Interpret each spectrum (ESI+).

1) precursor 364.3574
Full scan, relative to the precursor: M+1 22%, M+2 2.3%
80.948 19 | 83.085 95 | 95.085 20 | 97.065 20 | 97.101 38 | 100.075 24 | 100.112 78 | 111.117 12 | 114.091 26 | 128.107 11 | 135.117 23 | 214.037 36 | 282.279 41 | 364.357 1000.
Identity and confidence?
C24H46NO+; most likely C24H45NO as [M+H]+. No structure assigned. Estimated probability 0.86. Retention 3.6 min. Energy setting: 30.
Peak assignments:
  83.085 C6H11+
  95.085 C7H11+
  97.065 C6H9O+
  97.101 C7H13+
  100.075 C5H10NO+
  100.112 C6H14N+
  111.117 C8H15+
  114.091 C6H12NO+
  128.107 C7H14NO+
  135.117 C10H15+
  282.279 C18H36NO+ (loss of C6H10)
  364.357 C24H46NO+ (precursor)

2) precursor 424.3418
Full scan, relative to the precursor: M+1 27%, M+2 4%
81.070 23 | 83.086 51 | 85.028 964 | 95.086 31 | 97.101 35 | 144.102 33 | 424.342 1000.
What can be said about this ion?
The ion is C25H46NO4+. Likely class: Fatty Acyls. Estimated probability 1.00. Retention 1.2 min. Energy setting: 30.
Peak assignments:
  83.086 C6H11+
  85.028 C4H5O2+
  424.342 C25H46NO4+ (precursor)

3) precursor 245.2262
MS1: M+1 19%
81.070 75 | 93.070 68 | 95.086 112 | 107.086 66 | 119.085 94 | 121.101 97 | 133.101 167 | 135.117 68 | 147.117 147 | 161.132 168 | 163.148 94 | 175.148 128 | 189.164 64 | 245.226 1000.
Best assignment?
The ion is C18H29+. Estimated probability 1.00. Retention 1.9 min. Energy setting: 30.
Peak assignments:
  81.070 C6H9+ (loss of C12H20)
  93.070 C7H9+ (loss of C11H20)
  95.086 C7H11+ (loss of C11H18)
  107.086 C8H11+ (loss of C10H18)
  119.085 C9H11+ (loss of C9H18)
  121.101 C9H13+ (loss of C9H16)
  133.101 C10H13+ (loss of C8H16)
  135.117 C10H15+ (loss of C8H14)
  147.117 C11H15+ (loss of C7H14)
  161.132 C12H17+ (loss of C6H12)
  163.148 C12H19+ (loss of C6H10)
  175.148 C13H19+ (loss of C5H10)
  189.164 C14H21+ (loss of C4H8)
  245.226 C18H29+ (precursor)

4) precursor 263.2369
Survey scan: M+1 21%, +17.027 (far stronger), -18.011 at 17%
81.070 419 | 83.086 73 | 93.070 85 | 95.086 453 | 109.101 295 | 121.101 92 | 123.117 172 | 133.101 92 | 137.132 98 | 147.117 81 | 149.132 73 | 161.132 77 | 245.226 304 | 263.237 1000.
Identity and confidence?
The ion is C18H31O+. Likely class: Fatty Acyls. Estimated probability 1.00. Retention 1.9 min. Energy setting: 30.
Peak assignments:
  81.070 C6H9+ (loss of C12H22O)
  83.086 C6H11+ (loss of C12H20O)
  93.070 C7H9+ (loss of C11H22O)
  95.086 C7H11+ (loss of C11H20O)
  109.101 C8H13+ (loss of C10H18O)
  121.101 C9H13+ (loss of C9H18O)
  123.117 C9H15+ (loss of C9H16O)
  133.101 C10H13+ (loss of C8H18O)
  137.132 C10H17+ (loss of C8H14O)
  147.117 C11H15+ (loss of C7H16O)
  149.132 C11H17+ (loss of C7H14O)
  161.132 C12H17+ (loss of C6H14O)
  245.226 C18H29+ (loss of H2O)
  263.237 C18H31O+ (precursor)

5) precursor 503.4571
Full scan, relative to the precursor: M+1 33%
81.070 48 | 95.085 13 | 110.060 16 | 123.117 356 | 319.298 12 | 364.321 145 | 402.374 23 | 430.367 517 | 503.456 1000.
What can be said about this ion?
Level 4: C32H58N2O2 | [M+H]+. Retention 3.3 min. Energy setting: 30.
Peak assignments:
  81.070 C6H9+
  123.117 C9H15+
  364.321 C23H42NO2+ (loss of C9H17N)
  430.367 C28H48NO2+ (loss of C4H11N)
  503.456 C32H59N2O2+ (precursor)

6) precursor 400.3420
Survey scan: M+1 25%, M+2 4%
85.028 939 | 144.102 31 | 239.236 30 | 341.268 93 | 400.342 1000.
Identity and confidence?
Level 3: CAR 16:0 | C23H45NO4 | [M+H]+. The spectrum gives chain length, not branching or attachment site. Retention 1.5 min. Energy setting: 30.
Peak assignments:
  85.028 C4H5O2+
  341.268 C20H37O4+ (loss of C3H9N)
  400.342 C23H46NO4+ (precursor)

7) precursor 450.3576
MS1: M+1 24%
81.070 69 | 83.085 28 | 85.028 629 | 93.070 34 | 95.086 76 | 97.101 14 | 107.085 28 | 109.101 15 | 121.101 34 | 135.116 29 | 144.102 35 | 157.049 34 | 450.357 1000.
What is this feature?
The ion is C27H48NO4+. Estimated probability 1.00. Retention 1.5 min. Energy setting: 30.
Peak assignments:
  81.070 C6H9+
  83.085 C6H11+
  85.028 C4H5O2+
  93.070 C7H9+
  95.086 C7H11+
  107.085 C8H11+
  121.101 C9H13+
  135.116 C10H15+
  144.102 C7H14NO2+
  157.049 C7H9O4+
  450.357 C27H48NO4+ (precursor)

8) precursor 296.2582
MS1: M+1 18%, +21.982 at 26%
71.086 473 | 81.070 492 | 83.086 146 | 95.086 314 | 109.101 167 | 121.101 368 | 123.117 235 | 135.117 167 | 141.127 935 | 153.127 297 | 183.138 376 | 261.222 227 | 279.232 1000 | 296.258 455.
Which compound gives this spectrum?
The ion is C18H34NO2+. Estimated probability 1.00. Retention 1.0 min. Energy setting: 30.
Peak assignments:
  71.086 C5H11+
  81.070 C6H9+
  83.086 C6H11+
  95.086 C7H11+
  109.101 C8H13+ (loss of C10H21NO2)
  121.101 C9H13+ (loss of C9H21NO2)
  123.117 C9H15+ (loss of C9H19NO2)
  135.117 C10H15+ (loss of C8H19NO2)
  141.127 C9H17O+ (loss of C9H17NO)
  153.127 C10H17O+ (loss of C8H17NO)
  183.138 C11H19O2+ (loss of C7H15N)
  261.222 C18H29O+ (loss of H2O + NH3)
  279.232 C18H31O2+ (loss of NH3)
  296.258 C18H34NO2+ (precursor)

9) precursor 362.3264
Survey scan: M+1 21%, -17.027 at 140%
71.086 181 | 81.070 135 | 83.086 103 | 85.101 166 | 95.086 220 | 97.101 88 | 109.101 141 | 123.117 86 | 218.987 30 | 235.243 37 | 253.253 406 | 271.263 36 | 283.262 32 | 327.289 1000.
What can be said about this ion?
[M+NH4]+ of C20H40O4. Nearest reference: MG 17:0; the fit is partial. Compound class: monoacylglycerol. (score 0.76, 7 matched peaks). Retention 3.0 min. Energy setting: 30.
Peak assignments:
  71.086 C5H11+
  81.070 C6H9+
  83.086 C6H11+
  85.101 C6H13+
  95.086 C7H11+
  123.117 C9H15+
  327.289 C20H39O3+ (loss of H2O + NH3)

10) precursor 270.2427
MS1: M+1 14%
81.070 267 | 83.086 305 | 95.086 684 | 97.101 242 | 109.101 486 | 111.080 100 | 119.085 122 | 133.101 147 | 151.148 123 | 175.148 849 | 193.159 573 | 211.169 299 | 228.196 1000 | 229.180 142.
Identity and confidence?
The ion is C16H32NO2+. Estimated probability 0.99. Retention 2.8 min. Energy setting: 30.
Peak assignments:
  81.070 C6H9+ (loss of C10H23NO2)
  83.086 C6H11+ (loss of C10H21NO2)
  95.086 C7H11+ (loss of C9H21NO2)
  97.101 C7H13+ (loss of C9H19NO2)
  109.101 C8H13+ (loss of C8H19NO2)
  111.080 C7H11O+ (loss of C9H21NO)
  119.085 C9H11+ (loss of C7H21NO2)
  133.101 C10H13+ (loss of C6H19NO2)
  151.148 C11H19+ (loss of C5H13NO2)
  175.148 C13H19+ (loss of C3H13NO2)
  193.159 C13H21O+ (loss of C3H11NO)
  211.169 C13H23O2+ (loss of C3H9N)
  228.196 C13H26NO2+ (loss of C3H6)

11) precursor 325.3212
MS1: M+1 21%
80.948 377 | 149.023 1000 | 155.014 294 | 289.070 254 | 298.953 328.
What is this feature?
Unknown. Retention 1.8 min. Energy setting: 30.

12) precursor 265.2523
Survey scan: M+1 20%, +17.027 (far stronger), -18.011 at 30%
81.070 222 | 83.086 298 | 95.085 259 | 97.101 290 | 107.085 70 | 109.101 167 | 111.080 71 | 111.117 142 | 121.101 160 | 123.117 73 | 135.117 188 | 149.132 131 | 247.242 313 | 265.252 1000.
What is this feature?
The ion is C18H33O+. Likely class: Fatty Acyls. Possibly formed in the source. Estimated probability 1.00. Retention 2.4 min. Energy setting: 30.
Peak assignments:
  81.070 C6H9+ (loss of C12H24O)
  83.086 C6H11+ (loss of C12H22O)
  95.085 C7H11+ (loss of C11H22O)
  97.101 C7H13+ (loss of C11H20O)
  107.085 C8H11+ (loss of C10H22O)
  109.101 C8H13+ (loss of C10H20O)
  111.080 C7H11O+ (loss of C11H22)
  111.117 C8H15+ (loss of C10H18O)
  121.101 C9H13+ (loss of C9H20O)
  123.117 C9H15+ (loss of C9H18O)
  135.117 C10H15+ (loss of C8H18O)
  149.132 C11H17+ (loss of C7H16O)
  247.242 C18H31+ (loss of H2O)
  265.252 C18H33O+ (precursor)

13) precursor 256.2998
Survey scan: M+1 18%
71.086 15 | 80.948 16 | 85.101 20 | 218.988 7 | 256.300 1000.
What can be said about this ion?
The ion is C17H38N+. Likely class: Organonitrogen compounds. Estimated probability 1.00. Retention 1.5 min. Energy setting: 30.
Peak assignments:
  71.086 C5H11+ (loss of C12H27N)
  85.101 C6H13+ (loss of C11H25N)
  256.300 C17H38N+ (precursor)

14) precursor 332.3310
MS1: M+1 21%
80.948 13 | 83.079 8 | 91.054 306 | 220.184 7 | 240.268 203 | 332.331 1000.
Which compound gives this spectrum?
The ion is C23H42N+. Likely class: Benzene and substituted derivatives. Estimated probability 1.00. Retention 1.4 min. Energy setting: 30.
Peak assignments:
  91.054 C7H7+
  240.268 C16H34N+ (loss of C7H8)
  332.331 C23H42N+ (precursor)

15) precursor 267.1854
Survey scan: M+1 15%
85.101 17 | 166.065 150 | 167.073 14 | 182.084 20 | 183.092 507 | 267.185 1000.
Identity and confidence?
The ion is C18H23N2+. Estimated probability 1.00. Retention 1.0 min. Energy setting: 30.
Peak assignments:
  166.065 C12H8N+ (loss of C6H15N)
  183.092 C12H11N2+ (loss of C6H12)
  267.185 C18H23N2+ (precursor)
Candidates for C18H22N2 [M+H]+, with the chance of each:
  CC(C)CC(C)N=C1C=CC(=Nc2ccccc2)C=C1, p=30%
  CCC(C)C(C)N=C1C=CC(=Nc2ccccc2)C=C1, p=4%
  not listed, p=66%

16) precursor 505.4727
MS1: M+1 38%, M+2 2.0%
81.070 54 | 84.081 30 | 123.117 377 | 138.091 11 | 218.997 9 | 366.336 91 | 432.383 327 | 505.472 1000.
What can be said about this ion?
Best ion formula, uncertain: C32H61N2O2+. Estimated probability 0.82. Retention 3.3 min. Energy setting: 30.
Peak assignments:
  81.070 C6H9+
  84.081 C5H10N+
  123.117 C9H15+
  366.336 C23H44NO2+ (loss of C9H17N)
  432.383 C28H50NO2+ (loss of C4H11N)
  505.472 C32H61N2O2+ (precursor)

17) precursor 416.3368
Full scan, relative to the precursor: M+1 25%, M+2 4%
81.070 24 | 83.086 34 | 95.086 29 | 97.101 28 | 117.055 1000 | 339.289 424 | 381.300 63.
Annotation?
The ion is C23H46NO5+. Likely class: Glycerolipids. Estimated probability 1.00. Retention 3.1 min. Energy setting: 30.
Peak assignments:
  117.055 C5H9O3+
  339.289 C21H39O3+ (loss of C2H7NO2)
  381.300 C23H41O4+ (loss of H2O + NH3)

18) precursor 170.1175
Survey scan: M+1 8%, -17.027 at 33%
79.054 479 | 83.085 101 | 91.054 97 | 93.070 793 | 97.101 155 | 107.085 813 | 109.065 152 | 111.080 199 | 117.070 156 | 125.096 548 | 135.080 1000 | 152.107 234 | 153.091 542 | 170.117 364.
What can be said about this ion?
The ion is C9H16NO2+. Estimated probability 1.00. Retention 1.5 min. Energy setting: 30.
Peak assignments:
  79.054 C6H7+ (loss of C3H9NO2)
  83.085 C6H11+ (loss of C3H5NO2)
  91.054 C7H7+ (loss of C2H9NO2)
  93.070 C7H9+ (loss of C2H7NO2)
  97.101 C7H13+ (loss of C2H3NO2)
  107.085 C8H11+ (loss of CH5NO2)
  109.065 C7H9O+ (loss of C2H7NO)
  111.080 C7H11O+ (loss of C2H5NO)
  117.070 C9H9+ (loss of 2 H2O + NH3)
  125.096 C8H13O+ (loss of CH3NO)
  135.080 C9H11O+ (loss of H2O + NH3)
  152.107 C9H14NO+ (loss of H2O)
  153.091 C9H13O2+ (loss of NH3)
  170.117 C9H16NO2+ (precursor)

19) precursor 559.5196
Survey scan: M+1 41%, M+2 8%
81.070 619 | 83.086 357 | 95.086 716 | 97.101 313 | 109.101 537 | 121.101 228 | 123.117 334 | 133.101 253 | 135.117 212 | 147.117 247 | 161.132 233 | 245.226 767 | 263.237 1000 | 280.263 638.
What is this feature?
The ion is C36H67N2O2+. Estimated probability 0.97. Retention 1.9 min. Energy setting: 30.
Peak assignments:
  81.070 C6H9+
  83.086 C6H11+
  95.086 C7H11+
  97.101 C7H13+
  109.101 C8H13+
  121.101 C9H13+
  123.117 C9H15+
  133.101 C10H13+
  135.117 C10H15+
  147.117 C11H15+
  161.132 C12H17+
  245.226 C18H29+
  263.237 C18H31O+
  280.263 C18H34NO+

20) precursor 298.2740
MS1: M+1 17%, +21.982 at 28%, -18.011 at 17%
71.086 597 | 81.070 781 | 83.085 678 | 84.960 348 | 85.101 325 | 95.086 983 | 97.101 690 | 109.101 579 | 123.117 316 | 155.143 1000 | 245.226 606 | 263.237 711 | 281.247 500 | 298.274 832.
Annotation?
The ion is C18H36NO2+. Likely class: Fatty Acyls. Estimated probability 1.00. Retention 1.2 min. Energy setting: 30.
Peak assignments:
  71.086 C5H11+
  81.070 C6H9+
  83.085 C6H11+
  85.101 C6H13+
  95.086 C7H11+
  97.101 C7H13+
  109.101 C8H13+ (loss of C10H23NO2)
  123.117 C9H15+ (loss of C9H21NO2)
  155.143 C10H19O+ (loss of C8H17NO)
  245.226 C18H29+ (loss of 2 H2O + NH3)
  263.237 C18H31O+ (loss of H2O + NH3)
  281.247 C18H33O2+ (loss of NH3)
  298.274 C18H36NO2+ (precursor)

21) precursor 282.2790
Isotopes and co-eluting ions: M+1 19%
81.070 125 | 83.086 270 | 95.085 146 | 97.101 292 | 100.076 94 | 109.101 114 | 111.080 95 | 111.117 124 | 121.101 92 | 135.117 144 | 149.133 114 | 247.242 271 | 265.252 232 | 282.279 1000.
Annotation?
The ion is C18H36NO+. Likely class: Fatty Acyls. Estimated probability 1.00. Retention 2.5 min. Energy setting: 30.
Peak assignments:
  81.070 C6H9+
  83.086 C6H11+ (loss of C12H25NO)
  95.085 C7H11+ (loss of C11H25NO)
  97.101 C7H13+ (loss of C11H23NO)
  100.076 C5H10NO+ (loss of C13H26)
  109.101 C8H13+ (loss of C10H23NO)
  111.080 C7H11O+ (loss of C11H25N)
  111.117 C8H15+ (loss of C10H21NO)
  121.101 C9H13+ (loss of C9H23NO)
  135.117 C10H15+ (loss of C8H21NO)
  149.133 C11H17+ (loss of C7H19NO)
  247.242 C18H31+ (loss of H2O + NH3)
  265.252 C18H33O+ (loss of NH3)
  282.279 C18H36NO+ (precursor)

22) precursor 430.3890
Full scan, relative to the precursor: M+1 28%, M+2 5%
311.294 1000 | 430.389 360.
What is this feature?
The ion is C25H52NO4+. Estimated probability 0.90. Retention 2.4 min. Energy setting: 30.
Peak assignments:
  311.294 C20H39O2+ (loss of C5H13NO2)
  430.389 C25H52NO4+ (precursor)

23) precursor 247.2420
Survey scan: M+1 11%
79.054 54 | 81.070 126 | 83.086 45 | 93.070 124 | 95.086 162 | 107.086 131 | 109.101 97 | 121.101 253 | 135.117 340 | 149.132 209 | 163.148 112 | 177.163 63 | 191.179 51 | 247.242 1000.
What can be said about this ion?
The ion is C18H31+. Possibly formed in the source. Estimated probability 1.00. Retention 2.4 min. Energy setting: 30.
Peak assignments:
  79.054 C6H7+ (loss of C12H24)
  81.070 C6H9+ (loss of C12H22)
  83.086 C6H11+ (loss of C12H20)
  93.070 C7H9+ (loss of C11H22)
  95.086 C7H11+ (loss of C11H20)
  107.086 C8H11+ (loss of C10H20)
  109.101 C8H13+ (loss of C10H18)
  121.101 C9H13+ (loss of C9H18)
  135.117 C10H15+ (loss of C8H16)
  149.132 C11H17+ (loss of C7H14)
  163.148 C12H19+ (loss of C6H12)
  177.163 C13H21+ (loss of C5H10)
  191.179 C14H23+ (loss of C4H8)
  247.242 C18H31+ (precursor)

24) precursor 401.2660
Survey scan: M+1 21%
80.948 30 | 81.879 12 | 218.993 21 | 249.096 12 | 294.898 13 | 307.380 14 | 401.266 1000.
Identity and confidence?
Not annotated. Retention 1.9 min. Energy setting: 30.

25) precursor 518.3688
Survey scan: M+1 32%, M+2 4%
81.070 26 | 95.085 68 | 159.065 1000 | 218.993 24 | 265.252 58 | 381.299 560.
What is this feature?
The ion is C27H52NO8+. Estimated probability 1.00. Retention 2.9 min. Energy setting: 30.
Peak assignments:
  95.085 C7H11+
  159.065 C7H11O4+
  265.252 C18H33O+
  381.299 C23H41O4+ (loss of C4H11NO4)

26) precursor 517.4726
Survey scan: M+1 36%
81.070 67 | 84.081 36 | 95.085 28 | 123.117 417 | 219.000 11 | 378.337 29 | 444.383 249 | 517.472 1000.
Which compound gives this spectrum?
Best formula C33H60N2O2 as [M+H]+; not identified further. Retention 3.5 min. Energy setting: 30.
Peak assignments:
  81.070 C6H9+
  84.081 C5H10N+
  95.085 C7H11+
  123.117 C9H15+
  378.337 C24H44NO2+ (loss of C9H17N)
  444.383 C29H50NO2+ (loss of C4H11N)
  517.472 C33H61N2O2+ (precursor)

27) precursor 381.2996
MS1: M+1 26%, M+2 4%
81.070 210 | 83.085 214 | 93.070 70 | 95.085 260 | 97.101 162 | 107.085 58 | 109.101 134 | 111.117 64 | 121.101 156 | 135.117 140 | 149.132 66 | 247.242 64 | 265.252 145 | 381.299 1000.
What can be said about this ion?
The ion is C23H41O4+. Likely class: Glycerolipids. Estimated probability 1.00. Retention 3.1 min. Energy setting: 30.
Peak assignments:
  81.070 C6H9+
  83.085 C6H11+
  93.070 C7H9+
  95.085 C7H11+
  97.101 C7H13+
  107.085 C8H11+
  109.101 C8H13+
  111.117 C8H15+
  121.101 C9H13+
  135.117 C10H15+
  149.132 C11H17+
  247.242 C18H31+ (loss of C5H10O4)
  265.252 C18H33O+ (loss of C5H8O3)
  381.299 C23H41O4+ (precursor)

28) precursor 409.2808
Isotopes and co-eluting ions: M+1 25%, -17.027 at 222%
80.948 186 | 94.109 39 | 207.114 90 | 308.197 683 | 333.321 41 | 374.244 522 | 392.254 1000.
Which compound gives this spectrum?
Best ion formula, uncertain: C21H37N4O4+. Estimated probability 0.89. Retention 0.8 min. Energy setting: 30.
Peak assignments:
  308.197 C16H26N3O3+ (loss of C5H11NO)
  374.244 C21H32N3O3+ (loss of H2O + NH3)
  392.254 C21H34N3O4+ (loss of NH3)

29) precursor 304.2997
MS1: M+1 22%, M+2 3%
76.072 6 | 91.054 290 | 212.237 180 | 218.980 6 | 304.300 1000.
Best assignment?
The ion is C21H38N+. Estimated probability 1.00. Retention 0.9 min. Energy setting: 30.
Peak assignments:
  91.054 C7H7+
  212.237 C14H30N+ (loss of C7H8)
  304.300 C21H38N+ (precursor)

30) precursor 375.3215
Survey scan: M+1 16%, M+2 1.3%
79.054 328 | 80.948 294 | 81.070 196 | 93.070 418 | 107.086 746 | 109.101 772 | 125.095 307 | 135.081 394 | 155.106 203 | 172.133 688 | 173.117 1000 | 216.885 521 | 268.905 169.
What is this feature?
Formula only (level 4): ion C20H43N2O4+; adduct uncertain. Retention 1.5 min. Energy setting: 30.
Peak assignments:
  79.054 C6H7+
  81.070 C6H9+
  93.070 C7H9+
  107.086 C8H11+
  109.101 C8H13+
  125.095 C8H13O+
  135.081 C9H11O+
  155.106 C9H15O2+
  172.133 C9H18NO2+
  173.117 C9H17O3+

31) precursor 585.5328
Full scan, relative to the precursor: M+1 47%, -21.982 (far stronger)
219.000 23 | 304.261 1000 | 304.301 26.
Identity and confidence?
The ion is C36H70N2NaO2+. Another ion of the same compound would help confirm this. Estimated probability 0.98. Retention 2.4 min. Energy setting: 30.
Peak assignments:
  304.261 C18H35NNaO+

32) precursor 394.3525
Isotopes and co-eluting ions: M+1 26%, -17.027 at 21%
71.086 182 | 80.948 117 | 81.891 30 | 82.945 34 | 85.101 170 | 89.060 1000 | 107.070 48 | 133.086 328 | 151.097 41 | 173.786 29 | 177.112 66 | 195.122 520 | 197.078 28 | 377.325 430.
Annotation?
C21H48NO5+; most likely C21H44O5 as [M+NH4]+. No structure assigned. Likely class: Organooxygen compounds. Estimated probability 0.96. Retention 2.3 min. Energy setting: 30.
Peak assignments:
  71.086 C5H11+
  85.101 C6H13+
  107.070 C4H11O3+
  151.097 C6H15O4+
  195.122 C8H19O5+ (loss of C13H29N)
  377.325 C21H45O5+ (loss of NH3)
Candidates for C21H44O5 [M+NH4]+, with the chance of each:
  2-[2-[2-(2-tridecoxyethoxy)ethoxy]ethoxy]ethanol, CCCCCCCCCCCCCOCCOCCOCCOCCO, p=30%
  2-[2-[2-[2-(11-methyldodecoxy)ethoxy]ethoxy]ethoxy]ethanol, CC(C)CCCCCCCCCCOCCOCCOCCOCCO, p=5%
  not listed, p=65%

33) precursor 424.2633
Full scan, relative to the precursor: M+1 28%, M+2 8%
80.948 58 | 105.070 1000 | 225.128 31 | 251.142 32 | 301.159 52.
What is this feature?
The ion is C30H34NO+. Estimated probability 1.00. Retention 2.3 min. Energy setting: 30.
Peak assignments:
  105.070 C8H9+
  301.159 C22H21O+ (loss of C8H13N)
Candidates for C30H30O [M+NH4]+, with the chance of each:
  2,4,5-tris(1-phenylethyl)phenol, CC(c1ccccc1)c1cc(C(C)c2ccccc2)c(C(C)c2ccccc2)cc1O, p=23%
  2,3,6-tris(1-phenylethyl)phenol, CC(c1ccccc1)c1ccc(C(C)c2ccccc2)c(C(C)c2ccccc2)c1O, p=14%
  2,4,6-tris(1-phenylethyl)phenol, CC(c1ccccc1)c1cc(C(C)c2ccccc2)c(O)c(C(C)c2ccccc2)c1, p=8%
  2,3,5-tris(1-phenylethyl)phenol, CC(c1ccccc1)c1cc(O)c(C(C)c2ccccc2)c(C(C)c2ccccc2)c1, p=5%
  3,4,5-tris(1-phenylethyl)phenol, CC(c1ccccc1)c1cc(O)cc(C(C)c2ccccc2)c1C(C)c1ccccc1, p=4%
  not listed, p=46%

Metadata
Organism: Homo sapiens
MS platform: Thermo Q Exactive HF hybrid Orbitrap
Method: reversed phase C18, positive mode
Material: iPSC-derived cardiomyocytes
Mass range: lowmz
Time: 6 days
Treatment: fatty acid supplementation
Genotype: HADHA mutant
Dataset: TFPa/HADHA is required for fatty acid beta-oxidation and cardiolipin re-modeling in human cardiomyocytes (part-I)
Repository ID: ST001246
